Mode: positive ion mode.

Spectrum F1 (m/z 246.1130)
peak 109.065 I=20 C7H9O+ (C7H7NO2 lost)
peak 121.065 I=100 C8H9O+ (C6H7NO2 lost)
peak 122.068 I=13
peak 124.087 I=53
peak 169.086 I=17 C9H13O3+ (C5H3N lost)
peak 200.107 I=32 C13H14NO+ (CH2O2 lost)
peak 218.118 I=11 C13H16NO2+ (CO lost)
peak 228.102 I=61 C14H14NO2+ (H2O lost)
peak 229.106 I=14
peak 246.112 I=16 C14H16NO3+ precursor
Which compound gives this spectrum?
Composition C14H16NO3+; not identified further. (p = 0.94). tR 3.0 min.

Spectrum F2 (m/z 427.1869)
peak 58.066 I=7 C3H8N+
peak 72.081 I=7 C4H10N+
peak 89.108 I=6 C4H13N2+
peak 120.081 I=6 C8H10N+
peak 145.029 I=21 C9H5O2+
peak 163.039 I=27 C9H7O3+
peak 177.055 I=100 C10H9O3+
peak 178.058 I=9
peak 251.139 I=12 C13H19N2O3+ (C10H8O3 lost)
peak 265.155 I=38 C14H21N2O3+ (C9H6O3 lost)
What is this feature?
Ion C23H27N2O6+, likely [M+H]+ of C23H26N2O6; structure open. Class: Phenols. (p = 0.98). tR 3.0 min.
Ranked candidates for C23H26N2O6 [M+H]+: COc1cc(C=CC(=O)NCCCCNC(=O)C=Cc2ccc(O)c(O)c2)ccc1O (in silico): 0.20; other: 0.80

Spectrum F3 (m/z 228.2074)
peak 72.081 I=100 C4H10N+ (C8H16N2O lost)
peak 73.084 I=5
peak 156.139 I=44 C9H18NO+ (C3H8N2 lost)
peak 157.142 I=5
peak 183.149 I=44 C10H19N2O+ (C2H7N lost)
peak 184.153 I=7
Best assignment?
Composition C12H26N3O+; not identified further. (p = 0.92). tR 3.1 min.

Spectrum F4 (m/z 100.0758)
peak 55.055 I=70 C4H7+ (CH3NO lost)
peak 56.050 I=3 C3H6N+ (C2H4O lost)
peak 56.058 I=3
peak 57.070 I=62 C4H9+ (HNCO lost)
peak 58.074 I=3
peak 59.061 I=6
peak 72.081 I=4 C4H10N+ (CO lost)
peak 83.049 I=59 C5H7O+ (NH3 lost)
peak 84.053 I=3
peak 100.076 I=100 C5H10NO+ precursor
Which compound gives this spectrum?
Composition C5H10NO+; not identified further. Possibly formed in the source. (p = 1.00). tR 3.1 min.

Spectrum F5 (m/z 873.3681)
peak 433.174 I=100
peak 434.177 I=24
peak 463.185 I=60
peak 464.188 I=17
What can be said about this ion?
Not annotated. tR 3.2 min.

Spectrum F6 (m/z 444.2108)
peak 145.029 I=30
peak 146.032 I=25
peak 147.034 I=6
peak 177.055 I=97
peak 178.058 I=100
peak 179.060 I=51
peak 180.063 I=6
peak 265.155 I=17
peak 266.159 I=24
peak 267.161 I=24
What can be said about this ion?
No confident match or formula. tR 3.2 min.

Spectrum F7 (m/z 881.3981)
peak 72.081 I=3
peak 145.029 I=15 C9H5O2+
peak 177.055 I=100 C10H9O3+
peak 178.058 I=10
peak 248.129 I=5 C14H18NO3+
peak 265.155 I=41 C14H21N2O3+
peak 266.159 I=5
peak 291.134 I=4 C15H19N2O4+
peak 441.203 I=10 C24H29N2O6+
peak 442.206 I=2
What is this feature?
Composition C48H57N4O12+; not identified further. Class: Cinnamic acids and derivatives. (p = 0.97). tR 3.2 min.
Ranked candidates for C24H28N2O6 [2M+H]+: Diferuloyl putrescine, COc1cc(C=CC(=O)NCCCCNC(=O)C=Cc2ccc(O)c(OC)c2)ccc1O: 0.30; other: 0.70

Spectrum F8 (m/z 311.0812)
peak 92.050 I=25 C6H6N+
peak 108.045 I=40 C6H6NO+
peak 155.069 I=5
peak 156.012 I=75 C6H6NO2S+ (C6H9N3O2 lost)
peak 156.077 I=87 C6H10N3O2+ (C6H5NO2S lost)
peak 157.015 I=5
peak 157.080 I=5
peak 218.023 I=14 C6H8N3O4S+ (C6H7N lost)
peak 245.104 I=20 C12H13N4O2+ (H2O2S lost)
peak 311.081 I=100 C12H15N4O4S+ precursor
Identity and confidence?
Putatively Sulfadimethoxine (C12H14N4O4S, [M+H]+): COc1cc(NS(=O)(=O)c2ccc(N)cc2)nc(OC)n1 Could also be Sulfadoxine (COc1ncnc(NS(=O)(=O)c2ccc(N)cc2)c1OC). Compound class: Benzenoids > Benzene and substituted derivatives. tR 3.2 min.

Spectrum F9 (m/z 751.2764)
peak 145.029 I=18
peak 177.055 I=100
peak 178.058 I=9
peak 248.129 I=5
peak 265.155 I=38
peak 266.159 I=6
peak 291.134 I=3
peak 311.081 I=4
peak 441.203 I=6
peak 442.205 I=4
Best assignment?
No annotation. tR 3.2 min.

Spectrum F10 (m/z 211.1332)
peak 85.065 I=5 C5H9O+ (C7H10O2 lost)
peak 95.086 I=6 C7H11+ (C5H8O3 lost)
peak 105.034 I=49 C7H5O+ (C5H14O2 lost)
peak 107.086 I=5 C8H11+ (C4H8O3 lost)
peak 109.065 I=8 C7H9O+ (C5H10O2 lost)
peak 135.081 I=13 C9H11O+ (C3H8O2 lost)
peak 135.117 I=7 C10H15+ (C2H4O3 lost)
peak 149.060 I=100 C9H9O2+ (C3H10O lost)
peak 150.063 I=9
peak 151.112 I=10 C10H15O+ (C2H4O2 lost)
What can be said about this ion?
Composition C12H19O3+; not identified further. (p = 1.00). tR 3.3 min.

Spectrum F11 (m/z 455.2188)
peak 91.891 I=2
peak 145.029 I=19 C9H5O2+
peak 147.044 I=2
peak 177.055 I=100 C10H9O3+
peak 178.058 I=6
peak 279.171 I=18 C15H23N2O3+ (C10H8O3 lost)
peak 281.150 I=3
Identity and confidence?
Ion C25H31N2O6+, likely [M+H]+ of C25H30N2O6; structure open. Class: Cinnamic acids and derivatives. (p = 0.99). tR 3.3 min.
Ranked candidates for C25H30N2O6 [M+H]+: COc1cc(C=CC(=O)NCCCCCNC(=O)C=Cc2ccc(O)c(OC)c2)ccc1O (in silico): 0.21; other: 0.79

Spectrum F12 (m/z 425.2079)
peak 86.097 I=4 C5H12N+
peak 103.123 I=4
peak 145.029 I=19 C9H5O2+
peak 147.044 I=35 C9H7O2+
peak 148.048 I=3
peak 177.055 I=100 C10H9O3+
peak 178.058 I=10
peak 249.160 I=30 C14H21N2O2+ (C10H8O3 lost)
peak 250.164 I=5
peak 279.171 I=23 C15H23N2O3+ (C9H6O2 lost)
Best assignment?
Ion C24H29N2O5+, likely [M+H]+ of C24H28N2O5; structure open. Class: Cinnamic acids and derivatives. (p = 0.99). tR 3.3 min.
Ranked candidates for C24H28N2O5 [M+H]+: COc1cc(C=CC(=O)NCCCCCNC(=O)C=Cc2ccc(O)cc2)ccc1O (in silico): 0.22; other: 0.78

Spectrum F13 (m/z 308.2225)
peak 67.080 I=3
peak 78.102 I=4
peak 113.060 I=6 C6H9O2+ (C12H21NO lost)
peak 123.117 I=5 C9H15+ (C9H15NO3 lost)
peak 166.013 I=4
peak 290.212 I=23 C18H28NO2+ (H2O lost)
peak 293.933 I=6
peak 308.222 I=100 C18H30NO3+ precursor
Best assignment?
Composition C18H30NO3+; not identified further. (p = 0.97). tR 3.4 min.
Ranked candidates for C18H29NO3 [M+H]+: O=C(O)CC1(CN2CC3(CCCCC3)CC2=O)CCCCC1: 0.11; other: 0.89

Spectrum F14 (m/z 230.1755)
peak 81.070 I=11 C6H9+ (C6H15NO3 lost)
peak 109.101 I=11 C8H13+ (C4H11NO3 lost)
peak 137.096 I=9 C9H13O+ (C3H11NO2 lost)
peak 149.133 I=26 C11H17+ (CH7NO3 lost)
peak 166.159 I=25 C11H20N+ (CH2O2 + H2O lost)
peak 177.128 I=12 C12H17O+ (2 H2O + NH3 lost)
peak 194.154 I=16 C12H20NO+ (2 H2O lost)
peak 195.138 I=13 C12H19O2+ (H2O + NH3 lost)
peak 212.165 I=100 C12H22NO2+ (H2O lost)
peak 213.168 I=13
What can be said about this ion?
Ion C12H24NO3+, likely [M+H]+ of C12H23NO3; structure open. Class: Fatty Acyls. (p = 0.95). tR 3.4 min.
Ranked candidates for C12H23NO3 [M+H]+: 12-amino-12-oxododecanoic acid, NC(=O)CCCCCCCCCCC(=O)O (in silico): 0.21; other: 0.79

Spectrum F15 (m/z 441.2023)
peak 89.107 I=2
peak 90.977 I=5
peak 145.029 I=22 C9H5O2+
peak 177.055 I=100 C10H9O3+ feruloyl acylium
peak 178.058 I=14
peak 248.128 I=3 C14H18NO3+ (C10H11NO3 lost)
peak 265.155 I=27 C14H21N2O3+ (C10H8O3 lost)
peak 266.158 I=3
Which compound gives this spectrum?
C24H28N2O6, seen as [M+H]+. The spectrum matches Diferuloyl putrescine, COc1cc(C=CC(=O)NCCCCNC(=O)C=Cc2ccc(O)c(OC)c2)ccc1O (MSI level 2). Compound class: Benzenoids / Phenols. tR 3.4 min.

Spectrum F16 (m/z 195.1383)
peak 58.066 I=26
peak 89.060 I=31
peak 119.086 I=23 C9H11+ (C3H8O2 lost)
peak 121.101 I=77 C9H13+ (C3H6O2 lost)
peak 135.044 I=62
peak 135.117 I=48 C10H15+ (C2H4O2 lost)
peak 137.096 I=100 C9H13O+ (C3H6O lost)
peak 149.133 I=27 C11H17+ (CH2O2 lost)
peak 177.128 I=32 C12H17O+ (H2O lost)
peak 195.138 I=40 C12H19O2+ precursor
Identity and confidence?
Composition C12H19O2+; not identified further. (p = 1.00). tR 3.5 min.

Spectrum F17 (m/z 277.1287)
peak 105.018 I=6 C3H5O4+ (C9H16O3 lost)
peak 115.039 I=4 C5H7O3+ (C7H14O4 lost)
peak 129.018 I=11 C5H5O4+ (C7H16O3 lost)
peak 133.050 I=14 C5H9O4+ (C7H12O3 lost)
peak 139.003 I=4
peak 157.050 I=100 C7H9O4+ (C5H12O3 lost)
peak 158.053 I=9
peak 203.092 I=4 C9H15O5+ (C3H6O2 lost)
Identity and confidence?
[M+H]+ of Triethyl citrate (C12H20O7); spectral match. CCOC(=O)C(O)(CC(=O)OCC)CC(=O)OCC. Belongs to Organic acids and derivatives / Carboxylic acids and derivatives. tR 3.5 min.

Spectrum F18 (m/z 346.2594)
peak 67.055 I=33 C5H7+
peak 81.070 I=44 C6H9+
peak 107.086 I=45 C8H11+
peak 109.101 I=48 C8H13+
peak 125.096 I=26 C8H13O+
peak 133.101 I=24 C10H13+
peak 155.107 I=79 C9H15O2+ (C9H21NO3 lost)
peak 173.118 I=100 C9H17O3+ (C9H19NO2 lost)
peak 195.138 I=47
peak 275.201 I=73 C18H27O2+ (H9NO3 lost)
What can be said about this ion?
Ion C18H36NO5+, likely [M+NH4]+ of C18H32O5; structure open. Class: Fatty Acyls. (p = 0.97). tR 3.5 min.

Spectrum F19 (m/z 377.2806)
peak 72.081 I=78 C4H10N+
peak 79.055 I=22 C6H7+
peak 93.070 I=20 C7H9+
peak 121.101 I=26 C9H13+
peak 243.175 I=19 C17H23O+ (C5H14N2O2 lost)
peak 281.101 I=27
peak 342.243 I=36 C22H32NO2+ (H2O + NH3 lost)
peak 359.270 I=100 C22H35N2O2+ (H2O lost)
peak 360.273 I=20
peak 377.281 I=36 C22H37N2O3+ precursor
Annotation?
Ion C22H37N2O3+, likely [M+H]+ of C22H36N2O3; structure open. (p = 0.93). tR 3.6 min.

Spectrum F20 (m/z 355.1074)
peak 90.977 I=27
peak 220.935 I=15
peak 243.088 I=16 C12H11N4O2+ (C2H8O3S lost)
peak 244.096 I=17 C12H12N4O2+•
peak 257.104 I=14 C13H13N4O2+ (CH6O3S lost)
peak 259.119 I=91 C13H15N4O2+ (CH4O3S lost)
peak 260.123 I=15
peak 305.071 I=100 C13H13N4O3S+ (CH6O2 lost)
peak 306.075 I=10
peak 323.081 I=12 C13H15N4O4S+ (CH4O lost)
Annotation?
Ion C14H19N4O5S+, likely [M+H]+ of C14H18N4O5S; structure open. (p = 0.94). tR 3.6 min.

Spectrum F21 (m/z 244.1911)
peak 81.070 I=13 C6H9+ (C7H17NO3 lost)
peak 83.086 I=10 C6H11+ (C7H15NO3 lost)
peak 95.086 I=10 C7H11+ (C6H15NO3 lost)
peak 107.086 I=9 C8H11+ (C5H15NO3 lost)
peak 121.101 I=7 C9H13+ (C4H13NO3 lost)
peak 163.148 I=20 C12H19+ (CH7NO3 lost)
peak 180.175 I=33 C12H22N+ (CH2O2 + H2O lost)
peak 208.170 I=16 C13H22NO+ (2 H2O lost)
peak 226.180 I=100 C13H24NO2+ (H2O lost)
peak 227.184 I=14
Best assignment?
Ion C13H26NO3+, likely [M+H]+ of C13H25NO3; structure open. Class: Fatty Acyls. (p = 0.98). tR 3.6 min.
Ranked candidates for C13H25NO3 [M+H]+: 13-amino-13-oxotridecanoic acid, NC(=O)CCCCCCCCCCCC(=O)O (in silico): 0.21; other: 0.79

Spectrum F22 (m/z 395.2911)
peak 67.055 I=18 C5H7+
peak 70.066 I=100 C4H8N+
peak 81.070 I=22 C6H9+
peak 87.092 I=45 C4H11N2+
peak 95.086 I=16 C7H11+
peak 277.216 I=20 C18H29O2+ (C4H10N2O2 lost)
peak 330.243 I=21 C21H32NO2+ (CH7NO2 lost)
peak 359.270 I=36 C22H35N2O2+ (2 H2O lost)
peak 377.280 I=40 C22H37N2O3+ (H2O lost)
peak 395.291 I=20 C22H39N2O4+ precursor
Best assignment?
Ion C22H39N2O4+, likely [M+H]+ of C22H38N2O4; structure open. (p = 0.80). tR 3.7 min.

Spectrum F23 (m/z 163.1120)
peak 57.070 I=3
peak 89.060 I=2
peak 105.034 I=58 C7H5O+ (C4H10 lost)
peak 106.037 I=3
peak 107.049 I=100 C7H7O+ (C4H8 lost)
peak 108.053 I=8
peak 116.071 I=10
peak 135.081 I=59 C9H11O+ (C2H4 lost)
peak 136.084 I=6
peak 163.112 I=33 C11H15O+ precursor
Best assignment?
Composition C11H15O+; not identified further. (p = 1.00). tR 3.8 min.
Ranked candidates for C11H16O2 [M+H-H2O]+: 1-(4-ethoxyphenyl)propan-1-ol, CCOc1ccc(C(O)CC)cc1: 0.18; other: 0.82

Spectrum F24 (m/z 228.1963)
peak 67.055 I=28 C5H7+ (C8H19NO2 lost)
peak 69.070 I=25 C5H9+ (C8H17NO2 lost)
peak 81.070 I=44 C6H9+ (C7H17NO2 lost)
peak 83.086 I=46 C6H11+ (C7H15NO2 lost)
peak 95.086 I=100 C7H11+ (C6H15NO2 lost)
peak 97.101 I=28 C7H13+ (C6H13NO2 lost)
peak 109.101 I=63 C8H13+ (C5H13NO2 lost)
peak 133.101 I=23 C10H13+ (C3H13NO2 lost)
peak 175.148 I=72 C13H19+ (2 H2O + NH3 lost)
peak 193.159 I=27 C13H21O+ (H2O + NH3 lost)
Which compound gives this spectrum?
Composition C13H26NO2+; not identified further. Class: Fatty Acyls. (p = 1.00). tR 4.0 min.

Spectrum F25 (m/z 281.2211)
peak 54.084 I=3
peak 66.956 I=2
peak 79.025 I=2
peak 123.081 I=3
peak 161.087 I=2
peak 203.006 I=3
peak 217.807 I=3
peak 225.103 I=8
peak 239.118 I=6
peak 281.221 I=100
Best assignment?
No annotation. tR 4.2 min.

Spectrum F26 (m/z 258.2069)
peak 73.040 I=37
peak 81.070 I=15 C6H9+ (C8H19NO3 lost)
peak 83.086 I=13 C6H11+ (C8H17NO3 lost)
peak 107.086 I=12 C8H11+ (C6H17NO3 lost)
peak 121.101 I=12 C9H13+ (C5H15NO3 lost)
peak 163.148 I=35 C12H19+ (C2H9NO3 lost)
peak 180.175 I=17 C12H22N+ (C2H6O3 lost)
peak 226.181 I=100 C13H24NO2+ (CH4O lost)
peak 227.184 I=13
peak 241.228 I=70
Identity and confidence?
Ion C14H28NO3+, likely [M+H]+ of C14H27NO3; structure open. (p = 0.91). tR 4.3 min.

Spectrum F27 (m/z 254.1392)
peak 83.086 I=6 C6H11+ (C7H9NO4 lost)
peak 135.081 I=53 C9H11O+ (C4H9NO3 lost)
peak 153.091 I=100 C9H13O2+ (C4H7NO2 lost)
peak 154.094 I=8
peak 163.076 I=6 C10H11O2+ (C3H9NO2 lost)
peak 177.092 I=15 C11H13O2+ (C2H7NO2 lost)
peak 195.102 I=34 C11H15O3+ (C2H5NO lost)
peak 196.105 I=6
peak 232.929 I=5
peak 254.140 I=7 C13H20NO4+ precursor
Annotation?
Ion C13H20NO4+, likely [M+NH4]+ of C13H16O4; structure open. Class: Phenol esters. (p = 0.98). tR 4.3 min.

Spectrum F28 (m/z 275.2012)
peak 93.070 I=33 C7H9+ (C11H18O2 lost)
peak 107.086 I=43 C8H11+ (C10H16O2 lost)
peak 119.086 I=39 C9H11+ (C9H16O2 lost)
peak 121.101 I=55 C9H13+ (C9H14O2 lost)
peak 135.081 I=49 C9H11O+ (C9H16O lost)
peak 145.101 I=32 C11H13+ (C7H14O2 lost)
peak 157.101 I=32 C12H13+ (C6H14O2 lost)
peak 159.117 I=58 C12H15+ (C6H12O2 lost)
peak 173.133 I=100 C13H17+ (C5H10O2 lost)
peak 199.149 I=33 C15H19+ (C3H8O2 lost)
Identity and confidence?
Composition C18H27O2+; not identified further. Class: Prenol lipids. (p = 1.00). tR 4.4 min.

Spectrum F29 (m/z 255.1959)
peak 69.070 I=26 C5H9+ (C10H18O3 lost)
peak 95.086 I=42 C7H11+ (C8H16O3 lost)
peak 107.086 I=47 C8H11+ (C7H16O3 lost)
peak 109.101 I=75 C8H13+ (C7H14O3 lost)
peak 121.101 I=54 C9H13+ (C6H14O3 lost)
peak 135.117 I=27 C10H15+ (C5H12O3 lost)
peak 161.133 I=27 C12H17+ (C3H10O3 lost)
peak 191.180 I=62 C14H23+ (CH2O2 + H2O lost)
peak 219.175 I=46 C15H23O+ (2 H2O lost)
peak 237.185 I=100 C15H25O2+ (H2O lost)
Best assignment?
Composition C15H27O3+; not identified further. (p = 1.00). tR 4.4 min.

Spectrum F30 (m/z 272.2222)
peak 81.070 I=19 C6H9+ (C9H21NO3 lost)
peak 83.086 I=19 C6H11+ (C9H19NO3 lost)
peak 90.977 I=87
peak 109.101 I=55 C8H13+ (C7H17NO3 lost)
peak 113.060 I=21 C6H9O2+ (C9H21NO lost)
peak 135.117 I=22 C10H15+ (C5H15NO3 lost)
peak 191.180 I=51 C14H23+ (CH7NO3 lost)
peak 219.174 I=39 C15H23O+ (2 H2O + NH3 lost)
peak 237.185 I=100 C15H25O2+ (H2O + NH3 lost)
peak 255.196 I=37 C15H27O3+ (NH3 lost)
Annotation?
Ion C15H30NO3+, likely [M+NH4]+ of C15H26O3; structure open. (p = 0.93). tR 4.4 min.

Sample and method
Organism: Mus musculus
Acquired on: Q Exactive
Preparation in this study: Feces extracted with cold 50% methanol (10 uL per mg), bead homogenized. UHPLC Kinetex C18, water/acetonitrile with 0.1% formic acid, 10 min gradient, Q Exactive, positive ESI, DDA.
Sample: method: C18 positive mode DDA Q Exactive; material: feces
Project: Maternal Infant Mouse Antibiotics
Accession: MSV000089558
